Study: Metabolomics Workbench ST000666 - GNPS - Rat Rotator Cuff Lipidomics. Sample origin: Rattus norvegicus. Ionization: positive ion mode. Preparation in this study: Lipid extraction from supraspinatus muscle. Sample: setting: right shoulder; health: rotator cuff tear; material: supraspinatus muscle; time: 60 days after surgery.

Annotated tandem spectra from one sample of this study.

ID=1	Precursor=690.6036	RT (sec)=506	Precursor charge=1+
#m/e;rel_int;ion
265.2533;6;C18H33O+
341.3028;6;
381.3007;100;C23H41O4+
383.3156;24;C23H43O4+
389.3045;5;C25H41O3+
407.3163;27;C25H43O4+
409.3327;58;C25H45O4+
435.3495;5;C27H47O4+
547.4724;9;C35H63O4+
575.5048;92;C37H67O4+
603.5375;23;
673.5770;8;C43H77O5+ loss of NH3
680.5825;61;
690.6013;15;precursor
$$$$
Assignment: The ion is C43H80NO5+. Likely class: Glycerolipids. Confidence 0.91.

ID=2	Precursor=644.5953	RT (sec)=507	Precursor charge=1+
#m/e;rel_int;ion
252.2690;5;C17H34N+
264.2695;47;C18H34N+
282.2822;5;
586.5917;8;
604.6025;74;
606.5513;6;
622.6119;12;
644.5952;100;precursor
$$$$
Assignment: Likely formula C40H79NO3 ([M+Na]+, ion C40H79NNaO3+). Likely class: Sphingolipids. Confidence 0.97.

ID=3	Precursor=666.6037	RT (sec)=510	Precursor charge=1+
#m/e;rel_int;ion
262.2531;8;C18H32N+
264.2687;30;C18H34N+
339.2894;18;C21H39O3+
341.3052;14;C21H41O3+
365.3047;14;C23H41O3+
367.3206;20;C23H43O3+
612.6071;8;
630.6194;78;
631.5664;100;C41H75O4+ loss of H2O + NH3
648.6310;12;
649.5754;7;C41H77O5+ loss of NH3
666.6012;44;precursor
$$$$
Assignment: The ion is C41H80NO5+. Likely class: Glycerolipids. Confidence 0.99.

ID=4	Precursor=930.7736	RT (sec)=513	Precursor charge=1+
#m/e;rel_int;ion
277.2150;1;C18H29O2+
489.3564;2;C30H49O5+
491.3741;2;C30H51O5+
493.3921;1;
531.4024;1;C33H55O5+
601.5184;14;C39H69O4+
603.5372;1;C39H71O4+
613.4814;14;C39H65O5+
615.4998;11;C39H67O5+
669.6312;2;
711.6310;3;C47H83O4+
771.6138;13;C48H83O7+
781.6351;2;
793.6293;3;
795.6522;1;
829.7175;12;C52H95NO6+•
837.6866;1;
852.6938;18;
877.7321;5;C57H97O6+ loss of 2 H2O + NH3
895.7403;24;C57H99O7+ loss of H2O + NH3
912.7615;1;C57H102NO7+ loss of H2O
913.7348;1;
919.6179;1;
919.7071;10;
919.7638;12;
930.7758;100;precursor
$$$$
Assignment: The ion is C57H104NO8+. Likely class: Glycerolipids. Confidence 0.94.

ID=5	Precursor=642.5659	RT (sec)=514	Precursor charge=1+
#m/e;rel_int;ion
239.2355;4;
355.2833;11;C21H39O4+
369.3000;100;C22H41O4+
383.3164;31;C23H43O4+
397.3310;8;C24H45O4+
523.4714;6;C33H63O4+
537.4876;37;C34H65O4+
551.5046;17;C35H67O4+ loss of C3H9NO2
565.5176;5;C36H69O4+ loss of C2H7NO2
607.5608;5;
642.5657;95;precursor
$$$$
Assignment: The ion is C38H76NO6+. Likely class: Glycerolipids. Confidence 1.00.

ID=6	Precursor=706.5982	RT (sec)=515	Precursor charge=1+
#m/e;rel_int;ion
263.2375;5;C18H31O+
407.3163;75;C25H43O4+
409.3319;67;C25H45O4+
433.3320;4;C27H45O4+
573.4870;4;C37H65O4+
601.5195;87;C39H69O4+
689.5731;14;C43H77O6+ loss of NH3
706.5988;100;precursor
$$$$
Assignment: The ion is C43H80NO6+. Likely class: Glycerolipids. Confidence 1.00.

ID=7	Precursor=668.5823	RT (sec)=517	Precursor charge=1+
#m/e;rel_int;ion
265.2526;2;C18H33O+
369.3010;23;C22H41O4+
381.3002;7;C23H41O4+
383.3163;11;C23H43O4+
395.3164;37;C24H43O4+
397.3317;10;C24H45O4+
409.3319;14;C25H45O4+
423.3482;2;C26H47O4+
549.4890;13;C35H65O4+
563.5036;29;C36H67O4+
577.5214;14;C37H69O4+ loss of C3H9NO2
591.5358;3;C38H71O4+ loss of C2H7NO2
632.6313;2;
650.6445;17;
668.5851;100;precursor
$$$$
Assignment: Ion formula probably C40H78NO6+.

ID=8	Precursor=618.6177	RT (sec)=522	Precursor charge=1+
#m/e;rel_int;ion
250.2532;2;C17H32N+
252.2690;4;C17H34N+
264.2690;42;C18H34N+
282.2797;6;C18H36NO+
551.5038;4;
597.4882;11;
599.5048;37;
600.6102;8;C41H78NO+ loss of H2O
618.6202;100;precursor
$$$$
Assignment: The ion is C41H80NO2+. Likely class: Sphingolipids. Confidence 0.99.

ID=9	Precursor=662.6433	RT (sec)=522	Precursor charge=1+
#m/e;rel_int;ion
262.2536;11;C18H32N+
264.2693;44;C18H34N+
282.2804;6;C18H36NO+
599.5056;4;
600.6105;10;C41H78NO+ loss of C2H6O2
618.6201;100;C41H80NO2+ loss of C2H4O
636.6307;13;C41H82NO3+ loss of C2H2
644.6353;32;C43H82NO2+ loss of H2O
662.6479;10;precursor
$$$$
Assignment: Level 3: Cer 18:1;O2/25:1 | C43H83NO3 | [M+H]+.

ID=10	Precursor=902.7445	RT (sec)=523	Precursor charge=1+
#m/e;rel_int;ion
293.2122;8;C18H29O3+
575.5052;25;C37H67O4+
601.5205;3;C39H69O4+
603.4595;2;C37H63O6+
603.5353;8;C39H71O4+
605.4798;26;C37H65O6+
629.4792;47;C39H65O6+
631.4939;2;C39H67O6+
699.5540;4;C44H75O6+
732.6151;6;C45H82NO6+
867.7135;5;
885.7218;37;C55H97O8+ loss of NH3
902.7504;100;precursor
$$$$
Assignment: The ion is C55H100NO8+. Likely class: Glycerolipids. Confidence 0.91.

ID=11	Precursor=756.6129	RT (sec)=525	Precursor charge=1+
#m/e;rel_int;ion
293.2263;2;C22H29+
311.2377;4;C22H31O+
411.3468;37;C25H47O4+
455.3155;6;C29H43O4+
483.3463;4;C31H47O4+
623.5015;5;C41H67O4+
629.4775;2;C39H65O6+
651.5336;6;C43H71O4+
697.6108;11;C46H81O4+ loss of CHNO2
739.5864;4;C47H79O6+ loss of NH3
756.6142;100;precursor
$$$$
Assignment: Level 3: TG 44:6 | C47H78O6 | [M+NH4]+.

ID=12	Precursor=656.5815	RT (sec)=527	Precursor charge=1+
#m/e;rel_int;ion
355.2851;8;C21H39O4+
383.3159;100;C23H43O4+
551.5035;67;C35H67O4+
656.5827;62;precursor
$$$$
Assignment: Likely formula C39H74O6 ([M+NH4]+, ion C39H78NO6+). Likely class: Glycerolipids. Confidence 0.99.

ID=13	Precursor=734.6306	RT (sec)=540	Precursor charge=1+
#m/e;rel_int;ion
184.0732;2;
263.2368;1;C18H31O+
369.3018;1;C22H41O4+
383.3163;2;C23H43O4+
397.3331;5;C24H45O4+
407.3163;15;C25H43O4+
409.3307;3;C25H45O4+
411.3480;2;C25H47O4+
433.3312;1;C27H45O4+
435.3473;7;C27H47O4+
437.3628;18;C27H49O4+
439.3780;3;C27H51O4+
441.2913;1;
461.3625;5;C29H49O4+
463.3792;3;C29H51O4+
489.3925;4;C31H53O4+
547.4706;8;C35H63O4+
551.5048;3;C35H67O4+
565.5210;3;C36H69O4+
573.4829;3;
575.5026;3;C37H67O4+
591.3970;1;
601.5173;8;C39H69O4+
629.5502;18;C41H73O4+
647.4579;19;
670.5987;8;C40H80NO6+ loss of C5H4
717.6011;6;C45H81O6+ loss of NH3
734.6285;100;precursor
$$$$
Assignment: Level 4: C45H84NO6+.

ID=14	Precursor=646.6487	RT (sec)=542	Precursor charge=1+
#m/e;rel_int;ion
252.2682;4;C17H34N+
264.2692;37;C18H34N+
278.2837;2;C19H36N+
282.2798;5;C18H36NO+
293.2126;3;
628.6390;8;C43H82NO+ loss of H2O
631.4902;18;
646.6497;100;precursor
$$$$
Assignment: The ion is C43H84NO2+. Likely class: Sphingolipids. Confidence 1.00.

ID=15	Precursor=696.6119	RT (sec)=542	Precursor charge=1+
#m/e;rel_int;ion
264.2690;5;C18H34N+
265.2534;1;C18H33O+
381.2995;2;C23H41O4+
383.3163;1;C23H43O4+
395.3164;8;C24H43O4+
397.3313;29;C24H45O4+
409.3314;16;C25H45O4+
411.3469;3;C25H47O4+
423.3470;23;C26H47O4+
425.3640;1;C26H49O4+
577.5186;26;C37H69O4+
581.5452;2;
591.5351;19;C38H71O4+
605.5488;3;C39H73O4+ loss of C3H9NO2
628.6398;2;
646.6495;29;
664.6594;3;
678.6732;3;
686.6395;24;
696.6150;100;precursor
$$$$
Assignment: Level 3: TG 39:1 | C42H78O6 | [M+NH4]+.

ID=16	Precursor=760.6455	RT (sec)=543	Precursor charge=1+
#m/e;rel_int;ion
184.0734;85;C9H12O4+•
407.3177;7;C25H43O4+
423.3470;43;C26H47O4+
425.3619;12;C26H49O4+
437.3621;14;C27H49O4+
449.3580;6;
461.3622;20;C29H49O4+
463.3778;64;C29H51O4+
465.3933;21;C29H53O4+
487.3829;7;
489.3920;42;C31H53O4+
491.4107;6;C31H55O4+
519.4374;11;
571.4740;7;C37H63O4+
573.4867;87;C37H65O4+
575.5020;16;C37H67O4+
589.5159;6;
599.4999;38;
601.5193;19;C39H69O4+
603.5363;43;C39H71O4+
617.5502;14;C40H73O4+
627.5338;13;C41H71O4+
655.5662;8;C43H75O4+
722.6274;100;C44H84NO6+ loss of C3H2
722.7130;11;
737.5590;6;
737.6412;22;
743.6183;31;C47H83O6+ loss of NH3
$$$$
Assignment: The ion is best explained as C47H86NO6+.

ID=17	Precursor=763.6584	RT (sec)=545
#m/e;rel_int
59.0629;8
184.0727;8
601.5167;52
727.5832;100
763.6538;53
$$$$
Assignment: No annotation.

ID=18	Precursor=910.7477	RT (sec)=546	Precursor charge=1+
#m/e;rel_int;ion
184.0742;1;C10H11NNaO+
277.2159;1;C18H29O2+
549.4879;1;
565.4838;2;C35H65O5+
575.5023;3;
589.4826;4;
591.4965;1;
597.4900;2;C39H65O4+
599.5012;6;
601.5156;6;C37H70NaO4+
611.4705;2;
613.4827;6;
615.4943;1;C37H68NaO5+
619.5320;1;C39H71O5+
623.5052;1;
637.4803;4;C39H66NaO5+
639.4984;1;C39H68NaO5+
716.5865;1;C44H78NO6+
727.5835;12;C44H80NaO6+
763.5955;8;
763.6438;17;
875.7071;2;
875.7466;2;
893.7293;10;
907.8500;1;
910.7361;100;
$$$$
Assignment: The ion is C55H101NNaO7+. This ion alone may not settle the call. Confidence 0.92.

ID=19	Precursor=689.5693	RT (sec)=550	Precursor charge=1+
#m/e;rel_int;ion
239.2385;2;
383.3166;27;C23H43O4+
411.3479;32;C25H47O4+
551.5020;8;
579.5352;36;
601.5162;1;C37H70NaO4+ loss of C4H8O2
684.6140;20;
689.5693;100;precursor
$$$$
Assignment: Likely formula C41H78O6 ([M+Na]+, ion C41H78NaO6+). Likely class: Glycerolipids. Confidence 0.92.

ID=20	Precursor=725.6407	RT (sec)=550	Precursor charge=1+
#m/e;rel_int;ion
59.0645;8;
265.2534;4;C18H33O+
383.3172;5;C23H43O4+
409.3298;21;C25H45O4+
411.3477;65;C25H47O4+
437.3628;86;C27H49O4+
439.3791;7;C27H51O4+
549.4844;9;C30H65N2O6+
577.5190;100;C37H69O4+
605.5480;26;
710.6262;25;
725.6368;32;precursor
$$$$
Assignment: The ion is C43H85N2O6+. This ion alone may not settle the call. Confidence 0.93.
